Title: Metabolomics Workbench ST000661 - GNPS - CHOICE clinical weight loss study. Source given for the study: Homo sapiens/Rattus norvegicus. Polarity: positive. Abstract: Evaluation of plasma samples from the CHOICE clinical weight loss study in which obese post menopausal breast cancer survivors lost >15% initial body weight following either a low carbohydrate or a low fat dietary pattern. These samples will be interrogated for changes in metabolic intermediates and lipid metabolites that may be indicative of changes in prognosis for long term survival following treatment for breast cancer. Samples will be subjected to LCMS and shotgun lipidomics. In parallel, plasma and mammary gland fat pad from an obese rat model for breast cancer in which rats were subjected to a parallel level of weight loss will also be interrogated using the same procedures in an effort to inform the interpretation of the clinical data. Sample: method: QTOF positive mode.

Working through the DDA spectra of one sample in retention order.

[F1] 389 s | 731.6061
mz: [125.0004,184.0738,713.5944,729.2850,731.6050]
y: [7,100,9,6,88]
ann: ["C2H6O4P+","C5H15NO4P+","C41H82N2O5P+ (H2O lost)",null,"C41H84N2O6P+ precursor"]
Level 3: SM 36:1;O2 | C41H83N2O6P | [M+H]+. Only the total of carbons and double bonds is known.

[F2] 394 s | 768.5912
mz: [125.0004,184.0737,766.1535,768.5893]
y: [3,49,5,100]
ann: ["C2H6O4P+","C5H15NO4P+",null,"C44H83NO7P+ precursor"]
ether phosphatidylcholine; PC O-36:4; C44H82NO7P; [M+H]+. Sum composition; the individual chains are not resolved.

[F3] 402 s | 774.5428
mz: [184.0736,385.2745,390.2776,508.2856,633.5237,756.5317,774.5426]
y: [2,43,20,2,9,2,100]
ann: ["C5H15NO4P+",null,null,"C27H43NO6P+",null,"C45H75NO6P+ (H2O lost)","C45H77NO7P+ precursor"]
Likely formula C45H76NO7P ([M+H]+, ion C45H77NO7P+). Class: Glycerophospholipids.

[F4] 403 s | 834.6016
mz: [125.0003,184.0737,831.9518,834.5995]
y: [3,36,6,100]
ann: ["C2H6O4P+","C5H15NO4P+",null,"C48H85NO8P+ precursor"]
Level 3: PC 40:6 | C48H84NO8P | [M+H]+.

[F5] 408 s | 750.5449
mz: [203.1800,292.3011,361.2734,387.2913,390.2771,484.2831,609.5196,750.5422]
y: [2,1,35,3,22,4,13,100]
ann: ["C15H23+","C20H38N+","C23H37O3+","C25H39O3+","C20H41NO4P+","C25H43NO6P+",null,"C43H77NO7P+ precursor"]
Likely formula C43H76NO7P ([M+H]+, ion C43H77NO7P+). Class: Glycerophospholipids.

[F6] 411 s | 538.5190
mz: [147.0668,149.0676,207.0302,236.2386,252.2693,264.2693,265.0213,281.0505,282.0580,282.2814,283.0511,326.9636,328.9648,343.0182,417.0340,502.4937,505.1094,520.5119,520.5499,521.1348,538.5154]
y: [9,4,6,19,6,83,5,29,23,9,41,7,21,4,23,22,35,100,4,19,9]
ann: [null,null,null,"C16H30N+","C17H34N+","C18H34N+",null,null,null,"C18H36NO+",null,null,null,null,null,null,null,"C34H66NO2+ (H2O lost)",null,null,"C34H68NO3+ precursor"]
Fragments are those of a ceramide. Mass fits Cer 18:1;O2/16:0, C34H67NO3, as [M+H]+. Double-bond positions are not determined.

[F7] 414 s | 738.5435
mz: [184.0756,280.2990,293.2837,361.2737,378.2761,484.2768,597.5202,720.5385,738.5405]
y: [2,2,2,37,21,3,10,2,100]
ann: ["C12H10NO+","C19H38N+","C20H37O+","C23H37O3+","C19H41NO4P+",null,null,"C42H75NO6P+ (H2O lost)","C42H77NO7P+ precursor"]
Likely formula C42H76NO7P ([M+H]+, ion C42H77NO7P+). Class: Glycerophospholipids.

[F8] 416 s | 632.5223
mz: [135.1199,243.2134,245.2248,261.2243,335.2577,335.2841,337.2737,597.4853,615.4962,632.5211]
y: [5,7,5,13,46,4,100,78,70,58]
ann: [null,null,null,null,"C21H35O3+",null,"C21H37O3+","C39H65O4+ (H2O + NH3 lost)","C39H67O5+ (NH3 lost)","C39H70NO5+ precursor"]
[M+NH4]+ of DG 18:2_18:3, C39H66O5 (rule-based lipid annotation). Double-bond positions are not determined.

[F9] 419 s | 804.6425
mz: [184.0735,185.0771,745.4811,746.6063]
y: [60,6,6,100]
ann: ["C5H15NO4P+",null,null,"C42H85NO7P+ (C3H6O lost)"]
PC 37:0, C45H90NO8P, [M+H]+; phosphatidylcholine by its class-specific fragments.

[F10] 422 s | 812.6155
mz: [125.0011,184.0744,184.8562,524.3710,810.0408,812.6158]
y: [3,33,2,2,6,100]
ann: ["C2H6O4P+","C5H15NO4P+",null,"C26H55NO7P+",null,"C46H87NO8P+ precursor"]
Fragments are those of a phosphatidylcholine. Mass fits PC 38:3, C46H86NO8P, as [M+H]+. Sum composition; the individual chains are not resolved.

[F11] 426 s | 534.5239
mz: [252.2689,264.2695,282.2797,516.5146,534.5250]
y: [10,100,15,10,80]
ann: ["C17H34N+","C18H34N+","C18H36NO+","C35H66NO+ (H2O lost)","C35H68NO2+ precursor"]
Composition C35H68NO2+; not identified further. Class: Sphingolipids.

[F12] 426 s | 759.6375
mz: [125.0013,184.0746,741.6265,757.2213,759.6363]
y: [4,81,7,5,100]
ann: [null,"C5H15NO4P+","C43H86N2O5P+ (H2O lost)",null,"C43H88N2O6P+ precursor"]
Level 3: SM 38:1;O2 | C43H87N2O6P | [M+H]+. Only the total of carbons and double bonds is known.

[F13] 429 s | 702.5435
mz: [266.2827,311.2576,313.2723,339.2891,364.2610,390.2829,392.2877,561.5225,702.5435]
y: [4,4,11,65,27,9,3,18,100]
ann: [null,"C19H35O3+","C19H37O3+","C21H39O3+","C18H39NO4P+",null,null,"C37H69O3+","C39H77NO7P+ precursor"]
Likely formula C39H76NO7P ([M+H]+, ion C39H77NO7P+). Class: Glycerophospholipids.

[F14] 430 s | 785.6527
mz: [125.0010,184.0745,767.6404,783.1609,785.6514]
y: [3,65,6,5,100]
ann: ["C2H6O4P+","C5H15NO4P+","C45H88N2O5P+ (H2O lost)",null,"C45H90N2O6P+ precursor"]
[M+H]+ of SM 40:2;O2, C45H89N2O6P (rule-based lipid annotation).

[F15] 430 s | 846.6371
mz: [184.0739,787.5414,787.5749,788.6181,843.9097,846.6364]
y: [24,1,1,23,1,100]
ann: ["C5H15NO4P+",null,null,null,null,"C50H89NO7P+ precursor"]
ether phosphatidylcholine; PC O-42:7; C50H88NO7P; [M+H]+.

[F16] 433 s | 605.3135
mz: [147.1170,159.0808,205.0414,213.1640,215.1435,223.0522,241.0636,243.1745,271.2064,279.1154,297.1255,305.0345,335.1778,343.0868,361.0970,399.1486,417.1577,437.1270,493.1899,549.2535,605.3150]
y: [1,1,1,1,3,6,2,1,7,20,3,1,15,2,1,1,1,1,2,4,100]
ann: [null,"C11H11O+",null,"C16H21+","C15H19O+","C11H12O3P+",null,"C17H23O+","C19H27O+","C15H20O3P+",null,null,"C19H28O3P+",null,null,null,null,null,null,null,"C33H51O6P2+ precursor"]
Tentative: Bis (2,4-di-tert-butylphenyl) pentaerythritol diphosphite (C33H50O6P2, [M+H]+), CC(C)(C)c1ccc(OP2OCC3(CO2)COP(Oc2ccc(C(C)(C)C)cc2C(C)(C)C)OC3)c(C(C)(C)C)c1, or a close isomer.

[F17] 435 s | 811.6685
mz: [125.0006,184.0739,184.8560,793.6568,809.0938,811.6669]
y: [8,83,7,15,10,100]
ann: ["C2H6O4P+","C5H15NO4P+",null,"C47H90N2O5P+ (H2O lost)",null,"C47H92N2O6P+ precursor"]
sphingomyelin; SM 42:3;O2; C47H91N2O6P; [M+H]+. Only the total of carbons and double bonds is known.

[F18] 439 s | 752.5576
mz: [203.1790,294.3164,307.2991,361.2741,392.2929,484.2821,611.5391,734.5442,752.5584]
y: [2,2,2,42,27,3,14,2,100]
ann: ["C15H23+","C20H40N+","C21H39O+","C23H37O3+","C20H43NO4P+","C25H43NO6P+","C41H71O3+",null,"C43H79NO7P+ precursor"]
[M+H]+ of PE O-38:5, C43H78NO7P.
